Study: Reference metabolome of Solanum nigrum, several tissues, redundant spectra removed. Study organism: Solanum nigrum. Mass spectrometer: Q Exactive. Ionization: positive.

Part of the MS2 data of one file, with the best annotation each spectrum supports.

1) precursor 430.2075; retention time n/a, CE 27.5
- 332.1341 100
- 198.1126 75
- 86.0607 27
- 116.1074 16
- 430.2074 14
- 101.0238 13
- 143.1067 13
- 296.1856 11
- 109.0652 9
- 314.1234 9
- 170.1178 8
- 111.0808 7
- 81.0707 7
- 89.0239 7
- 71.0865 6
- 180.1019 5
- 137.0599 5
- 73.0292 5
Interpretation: Best ion formula, uncertain: C20H32NO9+. Confidence 0.78.
Peak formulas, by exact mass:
  m/z 430.2074 C20H32NO9+ precursor
  m/z 332.1341 C14H22NO8+ loss of C6H10O
  m/z 314.1234 C14H20NO7+ loss of C6H12O2
  m/z 296.1856 C16H26NO4+ loss of C4H6O5
  m/z 198.1126 C10H16NO3+
  m/z 180.1019 C10H14NO2+
  m/z 170.1178 C9H16NO2+
  m/z 143.1067 C8H15O2+
  m/z 137.0599 C8H9O2+
  m/z 116.1074 C6H14NO+
  m/z 111.0808 C7H11O+
  m/z 109.0652 C7H9O+
  m/z 101.0238 C4H5O3+
  m/z 89.0239 C3H5O3+
  m/z 86.0607 C4H8NO+
  m/z 81.0707 C6H9+
  m/z 73.0292 C3H5O2+
  m/z 71.0865 C5H11+

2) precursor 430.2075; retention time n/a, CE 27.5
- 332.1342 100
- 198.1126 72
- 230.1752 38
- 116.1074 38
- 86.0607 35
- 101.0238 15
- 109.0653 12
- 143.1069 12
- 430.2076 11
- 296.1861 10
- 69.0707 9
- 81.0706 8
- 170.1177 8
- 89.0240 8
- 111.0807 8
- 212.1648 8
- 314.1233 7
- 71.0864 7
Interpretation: Best ion formula, uncertain: C20H32NO9+. Confidence 0.78.
Peak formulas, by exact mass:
  m/z 430.2076 C20H32NO9+ precursor
  m/z 332.1342 C14H22NO8+ loss of C6H10O
  m/z 314.1233 C14H20NO7+ loss of C6H12O2
  m/z 296.1861 C16H26NO4+ loss of C4H6O5
  m/z 230.1752 C12H24NO3+
  m/z 212.1648 C12H22NO2+
  m/z 198.1126 C10H16NO3+
  m/z 170.1177 C9H16NO2+
  m/z 143.1069 C8H15O2+
  m/z 116.1074 C6H14NO+
  m/z 111.0807 C7H11O+
  m/z 109.0653 C7H9O+
  m/z 101.0238 C4H5O3+
  m/z 89.0240 C3H5O3+
  m/z 86.0607 C4H8NO+
  m/z 81.0706 C6H9+
  m/z 71.0864 C5H11+
  m/z 69.0707 C5H9+

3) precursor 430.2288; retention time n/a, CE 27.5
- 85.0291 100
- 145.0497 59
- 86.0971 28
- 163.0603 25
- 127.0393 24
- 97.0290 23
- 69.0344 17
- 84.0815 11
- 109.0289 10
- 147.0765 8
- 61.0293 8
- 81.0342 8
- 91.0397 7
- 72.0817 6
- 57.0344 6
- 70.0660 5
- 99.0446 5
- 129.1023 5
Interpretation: The ion is C17H36NO11+. Class: Fatty Acyls. Confidence 1.00.
Peak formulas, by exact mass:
  m/z 163.0603 C6H11O5+
  m/z 145.0497 C6H9O4+
  m/z 127.0393 C6H7O3+
  m/z 109.0289 C6H5O2+
  m/z 99.0446 C5H7O2+
  m/z 97.0290 C5H5O2+
  m/z 91.0397 C3H7O3+
  m/z 85.0291 C4H5O2+
  m/z 81.0342 C5H5O+
  m/z 69.0344 C4H5O+
  m/z 61.0293 C2H5O2+
  m/z 57.0344 C3H5O+

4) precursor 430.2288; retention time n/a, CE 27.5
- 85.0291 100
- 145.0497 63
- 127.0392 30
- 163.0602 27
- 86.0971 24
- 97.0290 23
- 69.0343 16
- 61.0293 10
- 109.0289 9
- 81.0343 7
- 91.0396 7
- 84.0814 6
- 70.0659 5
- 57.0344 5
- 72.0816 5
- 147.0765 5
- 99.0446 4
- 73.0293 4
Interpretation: The ion is C17H36NO11+. Class: Fatty Acyls. Confidence 1.00.
Peak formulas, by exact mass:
  m/z 163.0602 C6H11O5+
  m/z 145.0497 C6H9O4+
  m/z 127.0392 C6H7O3+
  m/z 109.0289 C6H5O2+
  m/z 99.0446 C5H7O2+
  m/z 97.0290 C5H5O2+
  m/z 91.0396 C3H7O3+
  m/z 85.0291 C4H5O2+
  m/z 81.0343 C5H5O+
  m/z 73.0293 C3H5O2+
  m/z 69.0343 C4H5O+
  m/z 61.0293 C2H5O2+
  m/z 57.0344 C3H5O+

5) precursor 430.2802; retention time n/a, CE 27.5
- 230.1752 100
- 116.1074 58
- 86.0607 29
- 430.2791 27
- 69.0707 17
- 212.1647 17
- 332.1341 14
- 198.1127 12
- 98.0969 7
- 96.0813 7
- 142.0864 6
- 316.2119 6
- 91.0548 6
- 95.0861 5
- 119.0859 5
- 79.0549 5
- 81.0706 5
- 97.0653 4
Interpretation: The ion is C22H40NO7+. Confidence 0.95.
Peak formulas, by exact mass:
  m/z 430.2791 C22H40NO7+ precursor
  m/z 316.2119 C16H30NO5+ loss of C6H10O2
  m/z 230.1752 C12H24NO3+
  m/z 212.1647 C12H22NO2+
  m/z 198.1127 C10H16NO3+
  m/z 142.0864 C7H12NO2+
  m/z 119.0859 C9H11+
  m/z 116.1074 C6H14NO+
  m/z 98.0969 C6H12N+
  m/z 97.0653 C6H9O+
  m/z 96.0813 C6H10N+
  m/z 95.0861 C7H11+
  m/z 91.0548 C7H7+
  m/z 86.0607 C4H8NO+
  m/z 81.0706 C6H9+
  m/z 79.0549 C6H7+
  m/z 69.0707 C5H9+

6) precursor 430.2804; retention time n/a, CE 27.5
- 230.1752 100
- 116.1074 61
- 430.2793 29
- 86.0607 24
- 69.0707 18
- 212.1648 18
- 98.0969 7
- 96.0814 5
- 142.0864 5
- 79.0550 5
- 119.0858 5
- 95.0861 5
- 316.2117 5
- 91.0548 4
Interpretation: The ion is C22H40NO7+. Confidence 0.95.
Peak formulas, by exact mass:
  m/z 430.2793 C22H40NO7+ precursor
  m/z 316.2117 C16H30NO5+ loss of C6H10O2
  m/z 230.1752 C12H24NO3+
  m/z 212.1648 C12H22NO2+
  m/z 142.0864 C7H12NO2+
  m/z 119.0858 C9H11+
  m/z 116.1074 C6H14NO+
  m/z 98.0969 C6H12N+
  m/z 96.0814 C6H10N+
  m/z 95.0861 C7H11+
  m/z 91.0548 C7H7+
  m/z 86.0607 C4H8NO+
  m/z 79.0550 C6H7+
  m/z 69.0707 C5H9+

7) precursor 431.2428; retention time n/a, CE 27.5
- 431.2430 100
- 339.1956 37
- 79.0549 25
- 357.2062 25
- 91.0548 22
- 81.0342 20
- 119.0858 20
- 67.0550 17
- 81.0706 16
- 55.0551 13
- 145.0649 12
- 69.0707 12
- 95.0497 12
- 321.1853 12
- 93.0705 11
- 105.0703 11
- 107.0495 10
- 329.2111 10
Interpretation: The ion is C25H35O6+. Confidence 0.99.
Peak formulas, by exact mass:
  m/z 431.2430 C25H35O6+ precursor
  m/z 357.2062 C22H29O4+ loss of C3H6O2
  m/z 339.1956 C22H27O3+ loss of C3H8O3
  m/z 329.2111 C21H29O3+ loss of C4H6O3
  m/z 321.1853 C22H25O2+ loss of C3H10O4
  m/z 145.0649 C10H9O+
  m/z 119.0858 C9H11+
  m/z 107.0495 C7H7O+
  m/z 105.0703 C8H9+
  m/z 95.0497 C6H7O+
  m/z 93.0705 C7H9+
  m/z 91.0548 C7H7+
  m/z 81.0706 C6H9+
  m/z 81.0342 C5H5O+
  m/z 79.0549 C6H7+
  m/z 69.0707 C5H9+
  m/z 67.0550 C5H7+
  m/z 55.0551 C4H7+

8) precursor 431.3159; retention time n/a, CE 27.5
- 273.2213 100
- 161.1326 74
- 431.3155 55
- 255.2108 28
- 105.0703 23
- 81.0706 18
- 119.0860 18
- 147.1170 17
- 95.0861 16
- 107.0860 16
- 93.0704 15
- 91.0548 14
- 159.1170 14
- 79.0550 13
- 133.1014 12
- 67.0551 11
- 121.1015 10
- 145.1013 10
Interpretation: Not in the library, but it fragments like Tigogenin (CC1CCC2(OC1)OC1CC3C4CCC5CC(O)CCC5(C)C4CCC3(C)C1C2C) offset by +13.9793 = +O -H2. Formula C27H42O4, [M+H]+. Probably CH2 oxidized to a carbonyl; the site is not known. Treat the relationship as a lead only.
Peak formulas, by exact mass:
  m/z 431.3155 C27H43O4+ precursor
  m/z 273.2213 C19H29O+ loss of C8H14O3
  m/z 255.2108 C19H27+ loss of C8H16O4
  m/z 161.1326 C12H17+
  m/z 159.1170 C12H15+
  m/z 147.1170 C11H15+
  m/z 145.1013 C11H13+
  m/z 133.1014 C10H13+
  m/z 121.1015 C9H13+
  m/z 119.0860 C9H11+
  m/z 107.0860 C8H11+
  m/z 105.0703 C8H9+
  m/z 95.0861 C7H11+
  m/z 93.0704 C7H9+
  m/z 91.0548 C7H7+
  m/z 81.0706 C6H9+
  m/z 79.0550 C6H7+
  m/z 67.0551 C5H7+

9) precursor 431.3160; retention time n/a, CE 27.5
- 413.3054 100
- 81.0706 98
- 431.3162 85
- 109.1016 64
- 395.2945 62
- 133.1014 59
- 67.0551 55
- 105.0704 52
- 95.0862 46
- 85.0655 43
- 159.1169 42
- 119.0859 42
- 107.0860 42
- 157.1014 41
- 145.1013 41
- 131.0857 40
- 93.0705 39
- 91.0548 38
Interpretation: The ion is C27H43O4+. Confidence 1.00.
Peak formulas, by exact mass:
  m/z 431.3162 C27H43O4+ precursor
  m/z 413.3054 C27H41O3+ loss of H2O
  m/z 395.2945 C27H39O2+ loss of 2 H2O
  m/z 159.1169 C12H15+
  m/z 157.1014 C12H13+
  m/z 145.1013 C11H13+
  m/z 133.1014 C10H13+
  m/z 131.0857 C10H11+
  m/z 119.0859 C9H11+
  m/z 109.1016 C8H13+
  m/z 107.0860 C8H11+
  m/z 105.0704 C8H9+
  m/z 95.0862 C7H11+
  m/z 93.0705 C7H9+
  m/z 91.0548 C7H7+
  m/z 85.0655 C5H9O+
  m/z 81.0706 C6H9+
  m/z 67.0551 C5H7+

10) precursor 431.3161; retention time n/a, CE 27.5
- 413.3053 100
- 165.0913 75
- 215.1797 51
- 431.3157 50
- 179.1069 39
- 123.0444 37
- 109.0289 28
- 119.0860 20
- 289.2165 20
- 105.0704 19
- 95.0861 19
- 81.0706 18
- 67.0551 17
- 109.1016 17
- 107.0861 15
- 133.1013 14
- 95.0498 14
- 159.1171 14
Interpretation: The ion is C27H43O4+. Confidence 1.00.
Peak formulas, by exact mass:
  m/z 431.3157 C27H43O4+ precursor
  m/z 413.3053 C27H41O3+ loss of H2O
  m/z 289.2165 C19H29O2+ loss of C8H14O2
  m/z 215.1797 C16H23+
  m/z 179.1069 C11H15O2+
  m/z 165.0913 C10H13O2+
  m/z 159.1171 C12H15+
  m/z 133.1013 C10H13+
  m/z 123.0444 C7H7O2+
  m/z 119.0860 C9H11+
  m/z 109.1016 C8H13+
  m/z 109.0289 C6H5O2+
  m/z 107.0861 C8H11+
  m/z 105.0704 C8H9+
  m/z 95.0861 C7H11+
  m/z 95.0498 C6H7O+
  m/z 81.0706 C6H9+
  m/z 67.0551 C5H7+

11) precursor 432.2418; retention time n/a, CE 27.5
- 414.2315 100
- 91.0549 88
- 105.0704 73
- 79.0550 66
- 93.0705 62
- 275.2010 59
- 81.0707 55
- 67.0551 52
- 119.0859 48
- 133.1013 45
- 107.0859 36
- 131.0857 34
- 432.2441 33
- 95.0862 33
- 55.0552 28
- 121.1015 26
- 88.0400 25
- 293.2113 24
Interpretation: Level 4: C21H37NO6S | [M+H]+.
Peak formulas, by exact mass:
  m/z 432.2441 C21H38NO6S+ precursor
  m/z 414.2315 C21H36NO5S+ loss of H2O
  m/z 293.2113 C18H29O3+ loss of C3H9NO3S
  m/z 275.2010 C18H27O2+ loss of C3H11NO4S
  m/z 133.1013 C10H13+
  m/z 131.0857 C10H11+
  m/z 121.1015 C9H13+
  m/z 119.0859 C9H11+
  m/z 107.0859 C8H11+
  m/z 105.0704 C8H9+
  m/z 95.0862 C7H11+
  m/z 93.0705 C7H9+
  m/z 91.0549 C7H7+
  m/z 88.0400 C3H6NO2+
  m/z 81.0707 C6H9+
  m/z 79.0550 C6H7+
  m/z 67.0551 C5H7+
  m/z 55.0552 C4H7+

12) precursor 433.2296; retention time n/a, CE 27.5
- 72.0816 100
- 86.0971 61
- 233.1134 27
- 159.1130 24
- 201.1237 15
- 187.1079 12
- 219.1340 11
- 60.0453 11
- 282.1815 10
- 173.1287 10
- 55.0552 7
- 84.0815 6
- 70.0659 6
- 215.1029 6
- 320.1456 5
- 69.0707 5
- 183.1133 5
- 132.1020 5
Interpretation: Ion C18H33N4O8+, likely [M+H]+ of C18H32N4O8; structure open. Class: Polypeptides. Confidence 0.94.
Peak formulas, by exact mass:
  m/z 320.1456 C12H22N3O7+ loss of C6H11NO
  m/z 282.1815 C14H24N3O3+ loss of C4H9NO5
  m/z 233.1134 C9H17N2O5+
  m/z 219.1340 C9H19N2O4+
  m/z 215.1029 C9H15N2O4+
  m/z 201.1237 C9H17N2O3+
  m/z 187.1079 C8H15N2O3+
  m/z 183.1133 C9H15N2O2+
  m/z 173.1287 C8H17N2O2+
  m/z 159.1130 C7H15N2O2+
  m/z 132.1020 C6H14NO2+
  m/z 86.0971 C5H12N+
  m/z 84.0815 C5H10N+
  m/z 72.0816 C4H10N+
  m/z 70.0659 C4H8N+
  m/z 69.0707 C5H9+
  m/z 60.0453 C2H6NO+
  m/z 55.0552 C4H7+
Structure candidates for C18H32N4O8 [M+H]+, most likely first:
  CC(C)CC(NC(=O)C(CO)NC(=O)C(CC(=O)O)NC(=O)C(N)C(C)C)C(=O)O (in silico) (0.08)
  CCC(C)C(NC(=O)C(CO)NC(=O)C(CC(=O)O)NC(=O)C(N)C(C)C)C(=O)O (in silico) (0.04)
  none of these (0.88)
